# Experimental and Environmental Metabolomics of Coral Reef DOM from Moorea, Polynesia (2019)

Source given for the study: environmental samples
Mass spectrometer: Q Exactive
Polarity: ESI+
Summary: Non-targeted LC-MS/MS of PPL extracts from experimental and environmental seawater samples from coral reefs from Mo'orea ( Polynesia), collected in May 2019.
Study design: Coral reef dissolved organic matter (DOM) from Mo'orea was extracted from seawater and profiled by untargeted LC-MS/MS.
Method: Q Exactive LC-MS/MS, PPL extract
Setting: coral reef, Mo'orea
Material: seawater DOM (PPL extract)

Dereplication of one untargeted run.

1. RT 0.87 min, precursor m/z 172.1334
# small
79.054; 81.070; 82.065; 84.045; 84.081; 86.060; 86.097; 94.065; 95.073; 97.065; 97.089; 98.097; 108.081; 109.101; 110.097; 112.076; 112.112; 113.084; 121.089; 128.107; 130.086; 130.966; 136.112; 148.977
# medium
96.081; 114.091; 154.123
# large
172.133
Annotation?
Ion formula C9H18NO2+; adduct and structure open. Confidence 0.99.

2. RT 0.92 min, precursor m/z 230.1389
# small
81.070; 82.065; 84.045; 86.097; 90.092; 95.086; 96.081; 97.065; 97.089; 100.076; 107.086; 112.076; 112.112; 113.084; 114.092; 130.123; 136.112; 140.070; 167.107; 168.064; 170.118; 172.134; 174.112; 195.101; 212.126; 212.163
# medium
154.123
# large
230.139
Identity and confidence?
Ion formula C11H20NO4+; adduct and structure open. Confidence 0.99.

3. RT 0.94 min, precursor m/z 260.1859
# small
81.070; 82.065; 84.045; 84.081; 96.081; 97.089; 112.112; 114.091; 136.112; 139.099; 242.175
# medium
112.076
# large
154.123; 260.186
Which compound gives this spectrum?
Ion formula C13H26NO4+; adduct and structure open. Confidence 0.98.

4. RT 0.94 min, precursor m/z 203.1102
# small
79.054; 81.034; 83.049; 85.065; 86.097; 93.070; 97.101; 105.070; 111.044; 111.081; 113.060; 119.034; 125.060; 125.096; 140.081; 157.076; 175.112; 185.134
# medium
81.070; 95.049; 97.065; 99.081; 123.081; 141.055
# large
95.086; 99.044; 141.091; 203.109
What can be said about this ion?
Best ion formula, uncertain: C10H19O2S+. Confidence 0.82.

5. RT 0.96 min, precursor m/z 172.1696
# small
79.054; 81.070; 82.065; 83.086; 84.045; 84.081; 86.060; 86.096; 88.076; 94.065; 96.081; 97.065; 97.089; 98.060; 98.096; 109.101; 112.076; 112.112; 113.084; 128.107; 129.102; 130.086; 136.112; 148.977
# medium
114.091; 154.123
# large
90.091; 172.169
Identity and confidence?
Likely formula C10H21NO ([M+H]+, ion C10H22NO+). Confidence 0.95.

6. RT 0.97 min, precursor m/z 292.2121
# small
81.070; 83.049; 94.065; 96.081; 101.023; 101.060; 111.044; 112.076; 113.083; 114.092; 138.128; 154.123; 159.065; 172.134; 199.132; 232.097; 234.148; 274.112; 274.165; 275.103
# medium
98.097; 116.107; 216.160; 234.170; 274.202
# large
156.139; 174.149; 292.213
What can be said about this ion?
Ion formula C14H30NO5+; adduct and structure open. Confidence 0.94.

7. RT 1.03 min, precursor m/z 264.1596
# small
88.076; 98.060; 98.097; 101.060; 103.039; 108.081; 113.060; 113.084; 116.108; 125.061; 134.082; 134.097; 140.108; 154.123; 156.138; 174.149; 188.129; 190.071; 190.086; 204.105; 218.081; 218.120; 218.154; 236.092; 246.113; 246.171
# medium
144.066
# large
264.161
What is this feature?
Ion formula C15H22NO3+; adduct and structure open. Confidence 0.91.

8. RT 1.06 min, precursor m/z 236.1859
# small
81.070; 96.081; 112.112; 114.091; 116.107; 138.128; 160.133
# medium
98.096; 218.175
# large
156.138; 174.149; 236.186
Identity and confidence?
Likely formula C11H25NO4 ([M+H]+, ion C11H26NO4+). Confidence 0.99.
Possible structures for C11H25NO4 [M+H]+ (probability): CC(O)CN(CC(C)O)CC(C)OCCO (38%); none of these (62%)

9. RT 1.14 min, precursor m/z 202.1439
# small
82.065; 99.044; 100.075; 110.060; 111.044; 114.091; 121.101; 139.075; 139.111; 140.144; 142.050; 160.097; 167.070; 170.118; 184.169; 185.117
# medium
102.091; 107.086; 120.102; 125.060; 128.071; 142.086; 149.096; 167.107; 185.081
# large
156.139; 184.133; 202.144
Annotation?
Likely formula C10H19NO3 ([M+H]+, ion C10H20NO3+). Confidence 0.83.

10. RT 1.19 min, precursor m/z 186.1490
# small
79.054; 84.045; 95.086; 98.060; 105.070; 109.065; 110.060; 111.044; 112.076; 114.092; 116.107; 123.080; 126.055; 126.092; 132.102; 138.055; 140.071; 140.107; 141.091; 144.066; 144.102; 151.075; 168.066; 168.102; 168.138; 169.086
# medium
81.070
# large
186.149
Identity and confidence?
Ion formula C10H20NO2+; adduct and structure open. Confidence 0.99.

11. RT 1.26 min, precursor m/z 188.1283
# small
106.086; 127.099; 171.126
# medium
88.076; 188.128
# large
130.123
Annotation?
Likely formula C9H17NO3 ([M+H]+, ion C9H18NO3+). Confidence 0.92.

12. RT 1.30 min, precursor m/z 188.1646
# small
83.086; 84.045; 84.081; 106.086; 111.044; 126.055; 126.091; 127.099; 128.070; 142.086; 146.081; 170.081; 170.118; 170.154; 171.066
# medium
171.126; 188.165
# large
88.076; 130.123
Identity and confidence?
Likely formula C10H21NO2 ([M+H]+, ion C10H22NO2+). Confidence 0.97.

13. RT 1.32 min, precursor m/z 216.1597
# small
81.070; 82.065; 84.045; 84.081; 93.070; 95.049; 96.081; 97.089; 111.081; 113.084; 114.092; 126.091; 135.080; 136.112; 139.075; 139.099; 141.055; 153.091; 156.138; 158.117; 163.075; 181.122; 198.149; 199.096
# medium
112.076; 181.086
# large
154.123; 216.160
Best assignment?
Ion formula C11H22NO3+; adduct and structure open. Confidence 1.00.

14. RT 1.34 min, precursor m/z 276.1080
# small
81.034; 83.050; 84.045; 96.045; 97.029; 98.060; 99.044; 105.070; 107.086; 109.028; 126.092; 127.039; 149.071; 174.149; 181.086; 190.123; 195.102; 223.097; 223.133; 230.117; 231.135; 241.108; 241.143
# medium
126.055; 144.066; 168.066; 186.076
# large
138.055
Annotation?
Ion formula C11H18NO7+; adduct and structure open. Class: Organooxygen compounds. Confidence 1.00.

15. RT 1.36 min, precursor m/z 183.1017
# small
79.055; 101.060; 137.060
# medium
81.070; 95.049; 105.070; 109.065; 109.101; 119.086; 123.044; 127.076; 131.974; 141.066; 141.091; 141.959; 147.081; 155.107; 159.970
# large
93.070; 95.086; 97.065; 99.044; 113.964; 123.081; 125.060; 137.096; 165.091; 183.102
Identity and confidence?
Ion formula C10H15O3+; adduct and structure open. Confidence 1.00.

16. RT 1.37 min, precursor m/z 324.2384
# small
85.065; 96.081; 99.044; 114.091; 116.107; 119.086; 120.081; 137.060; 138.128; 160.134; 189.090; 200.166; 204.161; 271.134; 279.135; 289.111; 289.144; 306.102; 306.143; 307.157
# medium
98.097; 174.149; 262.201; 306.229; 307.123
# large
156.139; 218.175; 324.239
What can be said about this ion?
Ion formula C15H34NO6+; adduct and structure open. Confidence 0.95.

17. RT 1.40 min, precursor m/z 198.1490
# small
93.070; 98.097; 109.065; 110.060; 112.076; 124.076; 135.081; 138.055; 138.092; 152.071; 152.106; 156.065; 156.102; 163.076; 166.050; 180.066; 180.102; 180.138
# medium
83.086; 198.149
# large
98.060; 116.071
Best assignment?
Ion formula C11H20NO2+; adduct and structure open. Confidence 0.97.

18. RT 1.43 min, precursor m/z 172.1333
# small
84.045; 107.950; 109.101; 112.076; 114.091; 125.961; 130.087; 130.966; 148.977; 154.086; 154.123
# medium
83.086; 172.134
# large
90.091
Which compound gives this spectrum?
Ion formula C9H18NO2+; adduct and structure open. May be an in-source fragment. Confidence 1.00.

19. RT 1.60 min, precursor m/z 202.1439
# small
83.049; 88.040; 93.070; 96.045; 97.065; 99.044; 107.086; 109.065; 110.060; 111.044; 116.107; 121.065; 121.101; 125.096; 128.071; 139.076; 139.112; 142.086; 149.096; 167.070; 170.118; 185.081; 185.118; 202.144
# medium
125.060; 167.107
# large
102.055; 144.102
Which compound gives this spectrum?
Likely formula C10H19NO3 ([M+H]+, ion C10H20NO3+). Confidence 0.95.

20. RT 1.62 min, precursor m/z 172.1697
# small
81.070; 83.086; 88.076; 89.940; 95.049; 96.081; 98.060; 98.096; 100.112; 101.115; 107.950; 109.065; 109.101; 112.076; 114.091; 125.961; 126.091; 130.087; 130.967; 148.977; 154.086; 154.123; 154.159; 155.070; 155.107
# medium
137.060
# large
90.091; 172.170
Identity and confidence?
Likely formula C10H21NO ([M+H]+, ion C10H22NO+). Confidence 0.98.

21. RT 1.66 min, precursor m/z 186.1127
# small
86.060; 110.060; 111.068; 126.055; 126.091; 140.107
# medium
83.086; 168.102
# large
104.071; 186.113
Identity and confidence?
Ion formula C9H16NO3+; adduct and structure open. Confidence 1.00.

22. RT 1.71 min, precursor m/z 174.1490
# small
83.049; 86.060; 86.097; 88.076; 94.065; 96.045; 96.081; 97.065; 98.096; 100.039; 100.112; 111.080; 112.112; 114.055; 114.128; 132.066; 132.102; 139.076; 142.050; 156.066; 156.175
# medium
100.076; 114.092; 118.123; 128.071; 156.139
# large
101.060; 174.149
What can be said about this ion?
Ion formula C9H20NO2+; adduct and structure open. Confidence 1.00.
